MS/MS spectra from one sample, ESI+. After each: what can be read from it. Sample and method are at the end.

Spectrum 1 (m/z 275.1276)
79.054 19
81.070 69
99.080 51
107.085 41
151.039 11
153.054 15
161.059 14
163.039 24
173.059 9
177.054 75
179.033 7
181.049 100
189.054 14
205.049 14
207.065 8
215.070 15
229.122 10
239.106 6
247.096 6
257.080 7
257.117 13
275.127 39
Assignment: Ion formula C16H19O4+; adduct and structure open. Retention 230 s.
Peak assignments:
79.054 C6H7+
81.070 C6H9+
99.080 C6H11O+
107.085 C8H11+
151.039 C8H7O3+
153.054 C8H9O3+
161.059 C10H9O2+
163.039 C9H7O3+
173.059 C11H9O2+
177.054 C10H9O3+
179.033 C9H7O4+
181.049 C9H9O4+
189.054 C11H9O3+
205.049 C11H9O4+
207.065 C11H11O4+
215.070 C13H11O3+
229.122 C15H17O2+
239.106 C16H15O2+
247.096 C14H15O4+
257.117 C16H17O3+
275.127 C16H19O4+ (precursor)

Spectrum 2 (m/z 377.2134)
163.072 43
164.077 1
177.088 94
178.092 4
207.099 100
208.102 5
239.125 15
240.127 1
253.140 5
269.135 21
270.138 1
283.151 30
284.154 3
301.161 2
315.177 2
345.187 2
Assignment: [M+H]+ of C14H28N6O6; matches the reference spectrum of COCN(CO)c1nc(N(COC)COC)nc(N(COC)COC)n1. Retention 230 s.
Peak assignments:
163.072 C6H7N6+
177.088 C7H9N6+
207.099 C8H11N6O+
283.151 C11H19N6O3+
301.161 C11H21N6O4+

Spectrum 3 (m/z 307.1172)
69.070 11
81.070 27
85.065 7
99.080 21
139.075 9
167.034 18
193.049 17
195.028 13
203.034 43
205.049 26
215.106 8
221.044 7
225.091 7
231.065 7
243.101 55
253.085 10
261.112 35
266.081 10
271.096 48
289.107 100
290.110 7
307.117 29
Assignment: Ion formula C16H19O6+; adduct and structure open. Retention 233 s.
Peak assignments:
69.070 C5H9+
81.070 C6H9+
85.065 C5H9O+
99.080 C6H11O+
139.075 C8H11O2+
167.034 C8H7O4+
193.049 C10H9O4+
195.028 C9H7O5+
203.034 C11H7O4+
205.049 C11H9O4+
215.106 C14H15O2+
221.044 C11H9O5+
225.091 C15H13O2+
231.065 C13H11O4+
243.101 C15H15O3+
253.085 C16H13O3+
261.112 C15H17O4+
271.096 C16H15O4+
289.107 C16H17O5+
307.117 C16H19O6+ (precursor)

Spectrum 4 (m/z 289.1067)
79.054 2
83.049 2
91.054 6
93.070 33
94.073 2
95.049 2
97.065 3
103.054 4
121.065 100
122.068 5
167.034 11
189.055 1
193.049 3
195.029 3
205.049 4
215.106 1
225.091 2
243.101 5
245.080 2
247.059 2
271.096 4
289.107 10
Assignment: Ion formula C16H17O5+; adduct and structure open. Possibly formed in the source. Possibly an in-source product of scan 3. Retention 233 s.
Peak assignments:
91.054 C7H7+
93.070 C7H9+
103.054 C8H7+
121.065 C8H9O+
167.034 C8H7O4+
205.049 C11H9O4+
243.101 C15H15O3+
271.096 C16H15O4+
289.107 C16H17O5+ (precursor)

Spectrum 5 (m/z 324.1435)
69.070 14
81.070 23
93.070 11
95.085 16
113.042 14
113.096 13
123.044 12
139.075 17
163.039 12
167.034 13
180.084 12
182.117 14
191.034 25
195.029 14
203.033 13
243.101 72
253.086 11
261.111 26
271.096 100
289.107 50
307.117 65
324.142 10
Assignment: Ion formula C16H22NO6+; adduct and structure open. Retention 235 s.
Peak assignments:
69.070 C5H9+
81.070 C6H9+
93.070 C7H9+
95.085 C7H11+
113.096 C7H13O+
123.044 C7H7O2+
139.075 C8H11O2+
163.039 C9H7O3+
167.034 C8H7O4+
182.117 C10H16NO2+
191.034 C10H7O4+
195.029 C9H7O5+
243.101 C15H15O3+
253.086 C16H13O3+
261.111 C15H17O4+
271.096 C16H15O4+
289.107 C16H17O5+
307.117 C16H19O6+
324.142 C16H22NO6+ (precursor)

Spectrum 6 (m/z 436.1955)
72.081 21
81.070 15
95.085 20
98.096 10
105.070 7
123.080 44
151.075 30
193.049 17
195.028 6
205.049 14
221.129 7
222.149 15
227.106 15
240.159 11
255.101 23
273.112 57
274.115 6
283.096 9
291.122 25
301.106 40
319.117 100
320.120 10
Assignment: C22H30NO8+; most likely C22H29NO8 as [M+H]+. No structure assigned. Class: Carboxylic acids and derivatives. Retention 239 s.
Peak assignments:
72.081 C4H10N+
81.070 C6H9+
95.085 C7H11+
98.096 C6H12N+
105.070 C8H9+
123.080 C8H11O+
151.075 C9H11O2+
193.049 C10H9O4+
195.028 C9H7O5+
205.049 C11H9O4+
222.149 C13H20NO2+
227.106 C15H15O2+
240.159 C13H22NO3+
255.101 C16H15O3+
273.112 C16H17O4+
291.122 C16H19O5+
301.106 C17H17O5+
319.117 C17H19O6+

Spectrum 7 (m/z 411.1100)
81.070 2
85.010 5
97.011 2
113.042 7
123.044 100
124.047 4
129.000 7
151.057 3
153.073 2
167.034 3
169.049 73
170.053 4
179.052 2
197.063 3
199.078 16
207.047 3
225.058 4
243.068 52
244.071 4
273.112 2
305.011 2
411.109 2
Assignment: C19H23O8S+; most likely C19H22O8S as [M+H]+. No structure assigned. Retention 243 s.
Peak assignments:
85.010 C4H5S+
113.042 C6H9S+
123.044 C7H7O2+
129.000 C5H5O2S+
169.049 C8H9O4+
199.078 C10H15O2S+
225.058 C11H13O3S+
243.068 C11H15O4S+
411.109 C19H23O8S+ (precursor)
Structure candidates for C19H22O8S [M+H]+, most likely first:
Cyclothiocurvularin A, CC1CCCC2SCC(O)(C(=O)O)C2C(=O)c2c(O)cc(O)cc2CC(=O)O1, p=0.31
something else, p=0.69

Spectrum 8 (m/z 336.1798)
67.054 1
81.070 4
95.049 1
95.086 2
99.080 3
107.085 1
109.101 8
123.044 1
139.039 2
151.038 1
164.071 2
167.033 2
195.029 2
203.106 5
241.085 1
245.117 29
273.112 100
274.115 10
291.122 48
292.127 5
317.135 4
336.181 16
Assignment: C18H26NO5+; most likely C18H22O5 as [M+NH4]+. No structure assigned. Retention 244 s.
Peak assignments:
109.101 C8H13+
203.106 C13H15O2+
245.117 C15H17O3+
273.112 C16H17O4+
291.122 C16H19O5+
336.181 C18H26NO5+ (precursor)

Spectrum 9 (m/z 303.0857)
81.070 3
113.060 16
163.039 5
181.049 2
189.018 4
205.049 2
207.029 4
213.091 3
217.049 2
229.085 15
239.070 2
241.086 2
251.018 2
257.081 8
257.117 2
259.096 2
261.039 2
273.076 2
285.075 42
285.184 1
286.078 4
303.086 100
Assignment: C16H15O6+; most likely C16H14O6 as [M+H]+. No structure assigned. Retention 247 s.
Peak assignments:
81.070 C6H9+
113.060 C6H9O2+
163.039 C9H7O3+
181.049 C9H9O4+
207.029 C10H7O5+
213.091 C14H13O2+
217.049 C12H9O4+
229.085 C14H13O3+
241.086 C15H13O3+
257.081 C15H13O4+
259.096 C15H15O4+
273.076 C15H13O5+
285.075 C16H13O5+
303.086 C16H15O6+ (precursor)

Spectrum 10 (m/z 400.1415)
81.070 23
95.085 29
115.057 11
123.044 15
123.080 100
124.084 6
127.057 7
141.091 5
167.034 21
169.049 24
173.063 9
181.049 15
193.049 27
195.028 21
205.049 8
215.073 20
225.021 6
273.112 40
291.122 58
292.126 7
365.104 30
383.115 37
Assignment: C18H26NO7S+; most likely C18H22O7S as [M+NH4]+. No structure assigned. Retention 248 s.
Peak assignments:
81.070 C6H9+
95.085 C7H11+
115.057 C6H11S+
123.044 C7H7O2+
123.080 C8H11O+
127.057 C7H11S+
141.091 C8H13O2+
167.034 C8H7O4+
169.049 C8H9O4+
173.063 C8H13O2S+
181.049 C9H9O4+
193.049 C10H9O4+
195.028 C9H7O5+
205.049 C11H9O4+
215.073 C10H15O3S+
225.021 C10H9O4S+
273.112 C16H17O4+
291.122 C16H19O5+
365.104 C18H21O6S+
383.115 C18H23O7S+
Structure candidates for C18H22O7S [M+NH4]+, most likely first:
CC1CCCC(SCC(=O)O)CC(=O)c2c(O)cc(O)cc2CC(=O)O1 (in silico), p=0.16
something else, p=0.84

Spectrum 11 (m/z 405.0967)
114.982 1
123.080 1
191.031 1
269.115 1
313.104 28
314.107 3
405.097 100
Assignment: C18H22NaO7S+; most likely C18H22O7S as [M+Na]+. No structure assigned. Class: Macrolides and analogues. Retention 248 s.
Peak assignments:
191.031 C8H8NaO4+
269.115 C15H18NaO3+
313.104 C16H18NaO5+
405.097 C18H22NaO7S+ (precursor)
Structure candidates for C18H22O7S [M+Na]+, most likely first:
CC1CCCC(SCC(=O)O)CC(=O)c2c(O)cc(O)cc2CC(=O)O1 (in silico), p=0.16
something else, p=0.84

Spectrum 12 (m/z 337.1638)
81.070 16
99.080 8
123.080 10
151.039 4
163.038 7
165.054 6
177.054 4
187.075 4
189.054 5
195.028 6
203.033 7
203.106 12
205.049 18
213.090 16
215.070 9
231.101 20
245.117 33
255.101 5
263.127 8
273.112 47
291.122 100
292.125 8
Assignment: C18H25O6+; most likely C18H24O6 as [M+H]+. No structure assigned. Retention 253 s.
Peak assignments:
81.070 C6H9+
99.080 C6H11O+
123.080 C8H11O+
151.039 C8H7O3+
163.038 C9H7O3+
165.054 C9H9O3+
177.054 C10H9O3+
187.075 C12H11O2+
189.054 C11H9O3+
195.028 C9H7O5+
203.106 C13H15O2+
205.049 C11H9O4+
231.101 C14H15O3+
245.117 C15H17O3+
255.101 C16H15O3+
263.127 C15H19O4+
273.112 C16H17O4+
291.122 C16H19O5+

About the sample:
Sample origin: Alternaria
Acquired on: Q Exactive
Sample: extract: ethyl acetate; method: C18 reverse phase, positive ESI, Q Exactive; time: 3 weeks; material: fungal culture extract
Title: Chemical and Genetic Fungal Diversity
Accession: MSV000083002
